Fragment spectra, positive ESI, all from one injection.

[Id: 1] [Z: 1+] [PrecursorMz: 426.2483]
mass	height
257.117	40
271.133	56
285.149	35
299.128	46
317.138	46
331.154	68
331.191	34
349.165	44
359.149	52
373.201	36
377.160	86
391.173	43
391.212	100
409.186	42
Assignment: Ion C22H36NO7+, likely [M+NH4]+ of C22H32O7; structure open. Retention 8.5 min.
Peaks: 331.154: C19H23O5+ (C3H13NO2 lost); 331.191: C20H27O4+ (C2H9NO3 lost); 349.165: C19H25O6+ (C3H11NO lost); 373.201: C22H29O5+ (2 H2O + NH3 lost); 391.212: C22H31O6+ (H2O + NH3 lost)

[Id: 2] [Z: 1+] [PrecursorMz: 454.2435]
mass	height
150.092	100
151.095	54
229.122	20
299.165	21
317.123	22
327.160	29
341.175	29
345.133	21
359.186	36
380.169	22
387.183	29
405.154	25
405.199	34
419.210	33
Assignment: The ion is C23H36NO8+. Retention 8.6 min.
Peaks: 150.092: C9H12NO+; 229.122: C15H17O2+; 317.123: C14H21O8+ (C9H15N lost); 327.160: C20H23O4+ (C3H13NO4 lost); 341.175: C21H25O4+ (C2H11NO4 lost); 359.186: C21H27O5+ (C2H9NO3 lost); 387.183: C22H27O6+ (CH9NO2 lost)

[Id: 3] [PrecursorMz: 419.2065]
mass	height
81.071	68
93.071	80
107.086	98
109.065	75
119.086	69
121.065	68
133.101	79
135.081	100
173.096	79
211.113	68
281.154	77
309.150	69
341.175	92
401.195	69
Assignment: Unknown. Retention 8.7 min.

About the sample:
Source given for the study: environmental samples
Mass spectrometer: Q Exactive
Preparation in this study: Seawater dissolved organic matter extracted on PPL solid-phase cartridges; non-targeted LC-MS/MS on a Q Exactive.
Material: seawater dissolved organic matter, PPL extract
Extract: PPL solid-phase extraction
Setting: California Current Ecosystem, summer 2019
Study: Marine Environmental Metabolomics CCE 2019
